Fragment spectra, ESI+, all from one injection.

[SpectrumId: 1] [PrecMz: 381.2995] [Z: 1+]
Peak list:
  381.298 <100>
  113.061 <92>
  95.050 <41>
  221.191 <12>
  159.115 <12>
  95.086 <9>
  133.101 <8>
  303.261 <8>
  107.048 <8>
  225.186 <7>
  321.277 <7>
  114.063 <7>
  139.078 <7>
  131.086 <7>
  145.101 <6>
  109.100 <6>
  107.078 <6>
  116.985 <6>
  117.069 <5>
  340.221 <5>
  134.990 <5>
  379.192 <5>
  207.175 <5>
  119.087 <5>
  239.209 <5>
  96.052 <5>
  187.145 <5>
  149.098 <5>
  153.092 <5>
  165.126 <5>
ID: Ion C21H42NaO4+, likely [M+Na]+ of C21H42O4; structure open. Another ion of the same compound would help confirm this. Confidence 0.90. RT = 11.5 min.
Peak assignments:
  95.050 C6H7O+
  95.086 C7H11+
  109.100 C8H13+
  113.061 C6H9O2+
  117.069 C9H9+
  131.086 C10H11+
  133.101 C10H13+
  145.101 C11H13+
  165.126 C11H17O+
  207.175 C14H23O+ (C7H19NaO3 lost)
  225.186 C14H25O2+ (C7H17NaO2 lost)
  321.277 C19H38NaO2+ (C2H4O2 lost)
  381.298 C21H42NaO4+ precursor

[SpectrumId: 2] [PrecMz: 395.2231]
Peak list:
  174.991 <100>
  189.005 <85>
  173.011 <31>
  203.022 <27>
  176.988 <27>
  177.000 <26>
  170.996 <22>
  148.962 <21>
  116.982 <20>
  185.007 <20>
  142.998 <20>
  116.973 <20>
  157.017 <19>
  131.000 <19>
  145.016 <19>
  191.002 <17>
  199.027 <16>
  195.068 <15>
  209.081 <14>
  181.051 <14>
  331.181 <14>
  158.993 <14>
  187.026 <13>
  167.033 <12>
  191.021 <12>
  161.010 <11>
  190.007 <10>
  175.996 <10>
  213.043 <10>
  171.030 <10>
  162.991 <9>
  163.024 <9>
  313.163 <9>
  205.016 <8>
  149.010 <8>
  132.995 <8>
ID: Unknown. RT = 11.6 min

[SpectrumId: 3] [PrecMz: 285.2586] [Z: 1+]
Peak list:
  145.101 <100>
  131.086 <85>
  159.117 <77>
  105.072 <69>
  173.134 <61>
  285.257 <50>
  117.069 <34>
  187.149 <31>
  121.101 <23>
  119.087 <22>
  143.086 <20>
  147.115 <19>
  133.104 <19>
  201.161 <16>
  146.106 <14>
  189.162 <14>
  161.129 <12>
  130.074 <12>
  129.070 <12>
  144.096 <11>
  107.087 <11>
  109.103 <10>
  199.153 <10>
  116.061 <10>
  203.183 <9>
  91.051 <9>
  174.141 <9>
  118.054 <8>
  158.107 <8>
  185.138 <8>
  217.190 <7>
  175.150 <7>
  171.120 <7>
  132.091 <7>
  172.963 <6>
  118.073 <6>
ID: The ion is C21H33+. Confidence 1.00. RT = 11.0 min.
Peak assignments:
  117.069 C9H9+ (C12H24 lost)
  119.087 C9H11+ (C12H22 lost)
  121.101 C9H13+ (C12H20 lost)
  129.070 C10H9+ (C11H24 lost)
  131.086 C10H11+ (C11H22 lost)
  143.086 C11H11+ (C10H22 lost)
  145.101 C11H13+ (C10H20 lost)
  159.117 C12H15+ (C9H18 lost)
  173.134 C13H17+ (C8H16 lost)
  187.149 C14H19+ (C7H14 lost)
  285.257 C21H33+ precursor

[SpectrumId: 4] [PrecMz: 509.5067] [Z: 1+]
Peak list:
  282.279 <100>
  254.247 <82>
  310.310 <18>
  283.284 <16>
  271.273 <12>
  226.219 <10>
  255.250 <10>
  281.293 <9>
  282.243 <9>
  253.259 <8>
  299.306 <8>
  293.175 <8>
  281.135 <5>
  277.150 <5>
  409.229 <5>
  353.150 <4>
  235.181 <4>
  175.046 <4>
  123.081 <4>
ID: Ion C32H65N2O2+, likely [M+H]+ of C32H64N2O2; structure open. Class: Fatty Acyls. Confidence 0.93. RT = 16.7 min.
Peak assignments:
  254.247 C16H32NO+
  271.273 C16H35N2O+
  282.243 C17H32NO2+
  282.279 C18H36NO+
  299.306 C18H39N2O+
  310.310 C20H40NO+ (C12H25NO lost)
Structure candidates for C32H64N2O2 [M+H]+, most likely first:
  50% N-[2-(tetradecanoylamino)ethyl]hexadecanamide, CCCCCCCCCCCCCCCC(=O)NCCNC(=O)CCCCCCCCCCCCC
  50% none of these

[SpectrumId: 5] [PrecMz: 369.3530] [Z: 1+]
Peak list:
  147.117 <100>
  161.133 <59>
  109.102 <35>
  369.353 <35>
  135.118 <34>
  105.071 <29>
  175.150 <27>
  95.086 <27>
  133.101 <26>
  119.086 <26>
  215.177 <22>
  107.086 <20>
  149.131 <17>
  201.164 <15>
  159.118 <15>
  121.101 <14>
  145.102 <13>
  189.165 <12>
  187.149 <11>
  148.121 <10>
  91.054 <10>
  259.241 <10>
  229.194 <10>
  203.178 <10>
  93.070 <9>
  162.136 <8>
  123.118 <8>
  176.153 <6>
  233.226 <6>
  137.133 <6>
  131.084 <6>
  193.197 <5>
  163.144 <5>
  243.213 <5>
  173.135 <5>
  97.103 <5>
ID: The ion is C27H45+. Class: Steroids and steroid derivatives. Confidence 1.00. RT = 16.5 min.
Peak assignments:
  91.054 C7H7+
  93.070 C7H9+
  95.086 C7H11+
  105.071 C8H9+
  107.086 C8H11+
  109.102 C8H13+
  119.086 C9H11+
  121.101 C9H13+
  123.118 C9H15+
  133.101 C10H13+
  135.118 C10H15+
  137.133 C10H17+
  145.102 C11H13+
  147.117 C11H15+
  159.118 C12H15+
  161.133 C12H17+
  187.149 C14H19+ (C13H26 lost)
  189.165 C14H21+ (C13H24 lost)
  201.164 C15H21+ (C12H24 lost)
  229.194 C17H25+ (C10H20 lost)
  233.226 C17H29+ (C10H16 lost)
  259.241 C19H31+ (C8H14 lost)
  369.353 C27H45+ precursor

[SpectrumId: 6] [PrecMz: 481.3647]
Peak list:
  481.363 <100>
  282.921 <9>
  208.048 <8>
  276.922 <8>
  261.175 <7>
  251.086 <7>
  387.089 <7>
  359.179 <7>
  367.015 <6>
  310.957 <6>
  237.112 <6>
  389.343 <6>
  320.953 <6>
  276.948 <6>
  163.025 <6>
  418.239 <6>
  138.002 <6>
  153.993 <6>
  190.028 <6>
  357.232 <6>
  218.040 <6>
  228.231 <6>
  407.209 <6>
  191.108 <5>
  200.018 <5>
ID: Not annotated. RT = 12.1 min

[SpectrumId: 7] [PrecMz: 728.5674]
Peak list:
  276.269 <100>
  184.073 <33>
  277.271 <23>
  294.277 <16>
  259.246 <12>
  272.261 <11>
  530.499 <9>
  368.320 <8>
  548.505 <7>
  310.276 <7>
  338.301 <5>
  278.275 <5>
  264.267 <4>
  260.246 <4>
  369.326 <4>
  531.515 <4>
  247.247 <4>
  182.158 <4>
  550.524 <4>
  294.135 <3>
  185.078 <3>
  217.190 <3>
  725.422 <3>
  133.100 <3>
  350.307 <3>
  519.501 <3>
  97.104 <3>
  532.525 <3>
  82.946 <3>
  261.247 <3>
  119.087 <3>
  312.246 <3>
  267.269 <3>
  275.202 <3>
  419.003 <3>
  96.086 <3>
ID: Not annotated. RT = 14.6 min

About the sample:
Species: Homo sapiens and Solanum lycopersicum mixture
Mass spectrometer: maXis
Preparation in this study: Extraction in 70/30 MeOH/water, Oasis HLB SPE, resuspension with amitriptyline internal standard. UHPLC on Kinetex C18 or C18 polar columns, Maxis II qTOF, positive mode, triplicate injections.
Extract: 70/30 methanol/water, SPE Oasis HLB
Material: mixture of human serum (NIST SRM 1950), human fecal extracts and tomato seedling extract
Serum percent: 75
Data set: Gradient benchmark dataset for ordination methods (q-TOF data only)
